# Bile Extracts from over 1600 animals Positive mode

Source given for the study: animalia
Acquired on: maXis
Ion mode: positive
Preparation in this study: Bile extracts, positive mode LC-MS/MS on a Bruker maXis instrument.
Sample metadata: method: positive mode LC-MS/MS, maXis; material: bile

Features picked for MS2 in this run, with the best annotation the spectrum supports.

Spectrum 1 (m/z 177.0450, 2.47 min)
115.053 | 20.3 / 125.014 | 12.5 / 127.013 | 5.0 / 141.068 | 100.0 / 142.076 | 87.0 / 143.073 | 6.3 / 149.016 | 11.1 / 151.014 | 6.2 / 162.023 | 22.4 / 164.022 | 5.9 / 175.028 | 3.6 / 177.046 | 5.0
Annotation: Ion formula C11H10Cl+; adduct and structure open. Possibly formed in the source.
Assigned peaks: m/z 115.053 C9H7+ loss of C2H3Cl | m/z 125.014 C7H6Cl+ loss of C4H4 | m/z 141.068 C11H9+ loss of HCl | m/z 177.046 C11H10Cl+ (precursor)

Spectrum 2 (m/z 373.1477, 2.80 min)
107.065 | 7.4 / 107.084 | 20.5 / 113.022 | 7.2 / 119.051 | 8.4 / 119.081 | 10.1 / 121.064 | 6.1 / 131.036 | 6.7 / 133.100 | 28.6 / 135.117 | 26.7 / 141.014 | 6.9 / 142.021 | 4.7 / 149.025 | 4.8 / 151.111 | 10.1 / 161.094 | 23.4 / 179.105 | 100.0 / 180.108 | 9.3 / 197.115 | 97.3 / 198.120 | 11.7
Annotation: Likely formula C17H24O9 ([M+H]+, ion C17H25O9+).
Possible structures for C17H24O9 [M+H]+ (probability): CC1(C)CC(OC2OC(C(=O)O)C(O)C(O)C2O)CC2(C)OC(=O)C=C12 (in silico) (0.18) | something else (0.82)
Assigned peaks: m/z 107.084 C8H11+ | m/z 113.022 C5H5O3+ | m/z 121.064 C8H9O+ | m/z 133.100 C10H13+ | m/z 151.111 C10H15O+ | m/z 179.105 C11H15O2+ | m/z 197.115 C11H17O3+

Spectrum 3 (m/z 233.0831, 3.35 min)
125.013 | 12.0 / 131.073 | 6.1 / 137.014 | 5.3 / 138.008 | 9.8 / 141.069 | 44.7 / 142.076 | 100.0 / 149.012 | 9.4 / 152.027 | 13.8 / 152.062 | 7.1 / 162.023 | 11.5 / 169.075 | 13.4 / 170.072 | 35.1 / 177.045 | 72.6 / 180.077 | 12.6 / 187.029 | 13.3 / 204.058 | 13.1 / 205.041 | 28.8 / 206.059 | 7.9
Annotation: Ion formula probably C13H14ClN2+.
Assigned peaks: m/z 137.014 C8H6Cl+ loss of C5H8N2 | m/z 141.069 C11H9+ loss of C2H5ClN2 | m/z 142.076 C11H10+• | m/z 162.023 C10H7Cl+• | m/z 169.075 C11H9N2+ loss of C2H5Cl | m/z 177.045 C11H10Cl+ loss of C2H4N2 | m/z 187.029 C12H8Cl+ loss of CH6N2

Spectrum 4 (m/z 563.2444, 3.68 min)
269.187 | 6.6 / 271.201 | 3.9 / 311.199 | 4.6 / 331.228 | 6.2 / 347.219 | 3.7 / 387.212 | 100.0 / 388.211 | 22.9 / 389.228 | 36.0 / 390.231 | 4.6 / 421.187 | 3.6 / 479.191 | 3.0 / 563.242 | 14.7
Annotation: Likely formula C27H40O11 ([M+Na]+, ion C27H40NaO11+).
Possible structures for C27H40O11 [M+Na]+ (probability): Tetrahydroaldosterone-3-glucuronide, CC12CCC(OC3OC(C(=O)O)C(O)C(O)C3O)CC1CCC1C2C2CC3(C(O)O2)C(C(=O)CO)CCC13 (0.45) | CC12CCC(O)CC1CCC1C2C(=O)CC2(C)C1CCC2(O)C(=O)COC1OC(C(=O)O)C(O)C(O)C1O (0.10) | something else (0.45)
Assigned peaks: m/z 269.187 C19H25O+ | m/z 311.199 C21H27O2+ | m/z 387.212 C21H32NaO5+ | m/z 563.242 C27H40NaO11+ (precursor)

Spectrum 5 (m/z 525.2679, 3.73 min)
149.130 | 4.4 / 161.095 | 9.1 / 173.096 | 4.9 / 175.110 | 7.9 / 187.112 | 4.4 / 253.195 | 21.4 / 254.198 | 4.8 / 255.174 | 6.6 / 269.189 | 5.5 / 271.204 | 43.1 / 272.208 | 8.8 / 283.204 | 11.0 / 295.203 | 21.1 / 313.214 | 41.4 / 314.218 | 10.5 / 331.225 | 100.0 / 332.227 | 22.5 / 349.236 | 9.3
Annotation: Likely formula C27H40O10 ([M+H]+, ion C27H41O10+). Likely class: Steroids and steroid derivatives.
Possible structures (probability): CC12CC(=O)C3C(CCC4CC(OC5OC(C(=O)O)C(O)C(O)C5O)CCC43C)C1CCC2C(=O)CO as [M+H]+ (0.17) | Cortolone-3-glucuronide, CC12CC(OC3OC(C(=O)O)C(O)C(O)C3O)CCC1CCC1C2C(=O)CC2(C)C1CCC2(O)C(O)CO as [M+H-H2O]+ (0.11) | CC12CC(=O)C3C(CCC4CC(O)CCC43C)C1CCC2C(=O)COC1OC(C(=O)O)C(O)C(O)C1O as [M+H]+ (0.10) | something else (0.62)
Assigned peaks: m/z 161.095 C11H13O+ | m/z 173.096 C12H13O+ | m/z 175.110 C12H15O+ | m/z 253.195 C19H25+ | m/z 255.174 C18H23O+ | m/z 269.189 C19H25O+ | m/z 271.204 C19H27O+ | m/z 283.204 C20H27O+ | m/z 295.203 C21H27O+ | m/z 313.214 C21H29O2+ | m/z 331.225 C21H31O3+ | m/z 349.236 C21H33O4+

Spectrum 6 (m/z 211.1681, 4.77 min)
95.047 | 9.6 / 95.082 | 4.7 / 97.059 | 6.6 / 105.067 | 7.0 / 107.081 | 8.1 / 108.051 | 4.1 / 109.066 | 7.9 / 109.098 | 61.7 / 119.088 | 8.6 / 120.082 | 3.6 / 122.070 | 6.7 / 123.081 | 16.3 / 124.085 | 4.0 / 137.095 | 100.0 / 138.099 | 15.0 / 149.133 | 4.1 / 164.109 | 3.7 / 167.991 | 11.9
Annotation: Ion formula C13H23O2+; adduct and structure open.
Possible structures for C13H22O2 [M+H]+ (probability): 2-[(6S)-6-methyloctyl]-2H-uran-5-one, CCC(C)CCCCCC1C=CC(=O)O1 (0.07) | 3-(3-hydroxybutyl)-2,4,4-trimethylcyclohex-2-en-1-one, CC1=C(CCC(C)O)C(C)(C)CCC1=O (0.04) | tridec-3-ene-2,5-dione, CCCCCCCCC(=O)C=CC(C)=O (0.03) | something else (0.86)
Assigned peaks: m/z 95.047 C6H7O+ | m/z 123.081 C8H11O+ loss of C5H12O | m/z 137.095 C9H13O+ loss of C4H10O

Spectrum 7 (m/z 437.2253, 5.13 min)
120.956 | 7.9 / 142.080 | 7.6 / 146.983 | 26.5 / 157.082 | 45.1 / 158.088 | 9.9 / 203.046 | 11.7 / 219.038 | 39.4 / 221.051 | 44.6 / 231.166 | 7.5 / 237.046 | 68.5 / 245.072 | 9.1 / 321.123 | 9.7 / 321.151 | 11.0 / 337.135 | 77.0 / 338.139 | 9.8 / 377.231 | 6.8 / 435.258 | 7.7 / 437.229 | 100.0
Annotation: Level 3: C18H39O8P | [M+Na]+ | CCCCOCCOP(=O)(OCCOCCCC)OCCOCCC(C)O or isomer.
Assigned peaks: m/z 146.983 C4H4O4P+ | m/z 157.082 C6H14NaO3+ | m/z 219.038 C6H13NaO5P+ | m/z 337.135 C12H27NaO7P+ | m/z 437.229 C18H39NaO8P+ (precursor)

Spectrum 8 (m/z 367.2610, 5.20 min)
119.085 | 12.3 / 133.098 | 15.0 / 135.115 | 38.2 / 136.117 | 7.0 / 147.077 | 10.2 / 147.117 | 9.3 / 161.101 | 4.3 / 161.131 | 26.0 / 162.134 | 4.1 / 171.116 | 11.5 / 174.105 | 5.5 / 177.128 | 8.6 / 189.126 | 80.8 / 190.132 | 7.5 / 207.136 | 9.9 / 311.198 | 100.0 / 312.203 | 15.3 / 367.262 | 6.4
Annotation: Ion formula C25H35O2+; adduct and structure open.
Assigned peaks: m/z 119.085 C9H11+ | m/z 147.117 C11H15+ | m/z 161.131 C12H17+ | m/z 171.116 C13H15+ | m/z 189.126 C13H17O+ | m/z 207.136 C13H19O2+ | m/z 311.198 C21H27O2+ loss of C4H8 | m/z 367.262 C25H35O2+ (precursor)

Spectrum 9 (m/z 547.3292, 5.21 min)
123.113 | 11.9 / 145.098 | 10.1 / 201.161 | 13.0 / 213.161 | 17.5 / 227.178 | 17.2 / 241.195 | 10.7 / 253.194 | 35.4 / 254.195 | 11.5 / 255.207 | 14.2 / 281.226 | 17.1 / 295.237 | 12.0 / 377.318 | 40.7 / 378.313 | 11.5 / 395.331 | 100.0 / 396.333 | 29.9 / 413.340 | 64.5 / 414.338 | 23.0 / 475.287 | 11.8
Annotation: Likely formula C28H50O8S ([M+H]+, ion C28H51O8S+). Likely class: Steroids and steroid derivatives.
Assigned peaks: m/z 227.178 C17H23+ | m/z 253.194 C19H25+ | m/z 281.226 C21H29+ | m/z 395.331 C25H47OS+ | m/z 413.340 C25H49O2S+

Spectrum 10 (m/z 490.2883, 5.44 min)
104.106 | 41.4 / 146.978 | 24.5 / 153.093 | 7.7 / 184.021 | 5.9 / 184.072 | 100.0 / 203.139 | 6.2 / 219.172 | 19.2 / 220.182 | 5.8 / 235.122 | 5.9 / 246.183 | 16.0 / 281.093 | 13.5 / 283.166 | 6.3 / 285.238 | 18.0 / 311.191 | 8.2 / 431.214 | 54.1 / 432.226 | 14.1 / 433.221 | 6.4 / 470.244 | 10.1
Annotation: Ion formula C22H46NNaO7P+; adduct and structure open. Likely class: Glycerophospholipids.
Assigned peaks: m/z 104.106 C5H14NO+ | m/z 219.172 C15H23O+ | m/z 246.183 C16H24NO+ | m/z 283.166 C12H28O5P+ | m/z 431.214 C19H37NaO7P+ loss of C3H9N

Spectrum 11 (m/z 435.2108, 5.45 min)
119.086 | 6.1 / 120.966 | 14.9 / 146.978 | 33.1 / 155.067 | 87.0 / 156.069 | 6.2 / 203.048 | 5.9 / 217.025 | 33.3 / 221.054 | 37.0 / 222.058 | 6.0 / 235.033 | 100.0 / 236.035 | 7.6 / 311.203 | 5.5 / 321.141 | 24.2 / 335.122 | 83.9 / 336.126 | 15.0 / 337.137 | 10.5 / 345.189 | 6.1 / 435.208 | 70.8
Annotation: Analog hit: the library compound | CCCCOCCOP(=O)(OCCOCCCC)OCCOCCC(C)O | [M+Na]+ | delta -2.0157 | -H2. Formula C18H37O8P, [M+Na]+. Reads as two fewer hydrogens (one more ring or double bond). Treat the relationship as a lead only.
Assigned peaks: m/z 155.067 C6H12NaO3+ | m/z 221.054 C6H15NaO5P+ | m/z 235.033 C6H13NaO6P+ | m/z 321.141 C12H27NaO6P+ | m/z 335.122 C12H25NaO7P+ | m/z 435.208 C18H37NaO8P+ (precursor)

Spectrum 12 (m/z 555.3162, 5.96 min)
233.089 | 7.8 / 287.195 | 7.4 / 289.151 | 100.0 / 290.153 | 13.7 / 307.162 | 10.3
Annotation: Ion formula C24H54NaO8P2+; adduct and structure open. Likely class: Organic phosphoric acids and derivatives.
Assigned peaks: m/z 233.089 C8H19NaO4P+ | m/z 289.151 C12H27NaO4P+ | m/z 307.162 C12H29NaO5P+

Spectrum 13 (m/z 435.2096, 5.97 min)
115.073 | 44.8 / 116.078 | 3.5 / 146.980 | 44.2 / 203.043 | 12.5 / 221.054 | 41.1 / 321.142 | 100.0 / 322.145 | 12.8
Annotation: Likely formula C18H37O8P ([M+Na]+, ion C18H37NaO8P+). Likely class: Organic phosphoric acids and derivatives.
Possible structures for C18H37O8P [M+Na]+ (probability): bis(2-butoxyethyl) 2-(4-oxobutoxy)ethyl phosphate, CCCCOCCOP(=O)(OCCOCCCC)OCCOCCCC=O (0.11) | CCCCOCCOP(=O)(OCCOCCCC)OCCOC(=O)CCC (in silico) (0.08) | CCCCOCCOP(=O)(OCCOCCCC)OCCOC(=O)C(C)C (in silico) (0.03) | something else (0.78)
Assigned peaks: m/z 146.980 C2H5NaO4P+ | m/z 203.043 C6H13NaO4P+ | m/z 221.054 C6H15NaO5P+ | m/z 321.142 C12H27NaO6P+

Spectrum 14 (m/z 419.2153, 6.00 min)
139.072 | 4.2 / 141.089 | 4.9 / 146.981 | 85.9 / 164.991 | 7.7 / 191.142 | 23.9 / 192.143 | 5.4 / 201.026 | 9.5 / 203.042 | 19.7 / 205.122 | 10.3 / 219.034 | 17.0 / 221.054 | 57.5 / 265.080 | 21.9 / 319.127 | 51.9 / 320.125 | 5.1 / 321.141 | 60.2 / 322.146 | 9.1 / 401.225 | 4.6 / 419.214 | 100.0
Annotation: Ion formula probably C18H37NaO7P+.
Assigned peaks: m/z 139.072 C6H12NaO2+ | m/z 141.089 C8H13O2+ | m/z 146.981 C2H5NaO4P+ | m/z 164.991 C2H7NaO5P+ | m/z 191.142 C13H19O+ | m/z 203.042 C6H13NaO4P+ | m/z 221.054 C6H15NaO5P+ | m/z 265.080 C8H19NaO6P+ | m/z 319.127 C12H25NaO6P+ | m/z 321.141 C12H27NaO6P+ loss of C6H10O | m/z 419.214 C18H37NaO7P+ (precursor)

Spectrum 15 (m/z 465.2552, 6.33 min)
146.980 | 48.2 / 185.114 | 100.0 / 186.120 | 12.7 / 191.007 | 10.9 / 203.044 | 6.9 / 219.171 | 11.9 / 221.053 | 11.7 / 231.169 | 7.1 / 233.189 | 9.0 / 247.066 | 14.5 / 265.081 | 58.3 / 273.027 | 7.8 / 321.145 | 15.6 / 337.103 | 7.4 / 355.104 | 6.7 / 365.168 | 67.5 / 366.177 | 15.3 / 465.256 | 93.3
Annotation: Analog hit: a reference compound | CCCCOCCOP(=O)(OCCOCCCC)OCCOCCC(C)O | [M+Na]+ | delta +28.0313 | +C2H4. Likely C20H43O8P, observed as [M+Na]+. The formula is firmer than the structure.
Assigned peaks: m/z 146.980 C2H5NaO4P+ | m/z 185.114 C8H18NaO3+ | m/z 203.044 C6H13NaO4P+ | m/z 221.053 C6H15NaO5P+ | m/z 365.168 C14H31NaO7P+ | m/z 465.256 C20H43NaO8P+ (precursor)

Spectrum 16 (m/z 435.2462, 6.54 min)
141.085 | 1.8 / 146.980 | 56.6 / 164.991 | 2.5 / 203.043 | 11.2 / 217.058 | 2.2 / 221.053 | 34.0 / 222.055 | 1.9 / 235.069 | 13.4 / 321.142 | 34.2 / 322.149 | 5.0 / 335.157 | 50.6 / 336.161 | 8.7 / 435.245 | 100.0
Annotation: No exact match. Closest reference: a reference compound, CCCCOCCOP(=O)(OCCOCCCC)OCCOCCC(C)O ([M+Na]+ 437.2275), shifted by -1.9793 (+CH2 -O). That gives C19H41O7P ([M+Na]+). The formula is firmer than the structure.
Assigned peaks: m/z 146.980 C2H5NaO4P+ | m/z 164.991 C2H7NaO5P+ | m/z 203.043 C6H13NaO4P+ | m/z 217.058 C7H15NaO4P+ | m/z 221.053 C6H15NaO5P+ | m/z 235.069 C7H17NaO5P+ | m/z 321.142 C12H27NaO6P+ | m/z 335.157 C13H29NaO6P+ | m/z 435.245 C19H41NaO7P+ (precursor)

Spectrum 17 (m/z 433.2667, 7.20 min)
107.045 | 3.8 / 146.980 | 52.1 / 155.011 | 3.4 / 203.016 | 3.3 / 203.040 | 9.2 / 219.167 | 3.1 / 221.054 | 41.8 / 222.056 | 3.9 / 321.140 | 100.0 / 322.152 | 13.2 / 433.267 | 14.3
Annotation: Likely formula C20H43O6P ([M+Na]+, ion C20H43NaO6P+). Likely class: Organic phosphoric acids and derivatives.
Possible structures for C20H43O6P [M+Na]+ (probability): CCCCCCCCOP(=O)(OCCOCCCC)OCCOCCCC (in silico) (0.08) | CCCCOCCOP(=O)(OCCOCCCC)OCC(CC)CCCC (in silico) (0.08) | something else (0.84)
Assigned peaks: m/z 146.980 C2H5NaO4P+ | m/z 221.054 C6H15NaO5P+ | m/z 321.140 C12H27NaO6P+ | m/z 433.267 C20H43NaO6P+ (precursor)

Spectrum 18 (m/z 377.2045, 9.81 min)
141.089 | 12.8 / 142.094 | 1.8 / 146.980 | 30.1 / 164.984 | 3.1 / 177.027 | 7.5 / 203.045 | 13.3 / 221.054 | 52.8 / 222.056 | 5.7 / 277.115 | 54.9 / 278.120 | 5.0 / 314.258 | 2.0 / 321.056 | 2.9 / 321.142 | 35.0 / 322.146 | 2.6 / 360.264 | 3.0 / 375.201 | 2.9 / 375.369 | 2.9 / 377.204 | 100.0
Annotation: Likely formula C16H35O6P ([M+Na]+, ion C16H35NaO6P+). Likely class: Organic phosphoric acids and derivatives.
Possible structures for C16H35O6P [M+Na]+ (probability): CCCCOCCOP(=O)(OCCCC)OCCOCCCC (in silico) (0.22) | something else (0.78)
Assigned peaks: m/z 141.089 C6H14NaO2+ | m/z 146.980 C2H5NaO4P+ | m/z 177.027 C4H11NaO4P+ | m/z 221.054 C6H15NaO5P+ | m/z 277.115 C10H23NaO5P+ | m/z 321.142 C12H27NaO6P+ loss of C4H8 | m/z 377.204 C16H35NaO6P+ (precursor)

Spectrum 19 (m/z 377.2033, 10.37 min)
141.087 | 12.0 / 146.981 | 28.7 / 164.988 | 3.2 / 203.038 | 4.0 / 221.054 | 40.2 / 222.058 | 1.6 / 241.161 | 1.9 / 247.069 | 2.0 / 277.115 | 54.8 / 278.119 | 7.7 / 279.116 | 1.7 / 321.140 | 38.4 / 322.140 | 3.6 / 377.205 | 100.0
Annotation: Likely formula C16H35O6P ([M+Na]+, ion C16H35NaO6P+). Likely class: Organic phosphoric acids and derivatives.
Possible structures for C16H35O6P [M+Na]+ (probability): CCCCOCCOP(=O)(OCCCC)OCCOCCCC (in silico) (0.22) | something else (0.78)
Assigned peaks: m/z 141.087 C6H14NaO2+ | m/z 146.981 C2H5NaO4P+ | m/z 221.054 C6H15NaO5P+ | m/z 277.115 C10H23NaO5P+ | m/z 321.140 C12H27NaO6P+ loss of C4H8 | m/z 377.205 C16H35NaO6P+ (precursor)
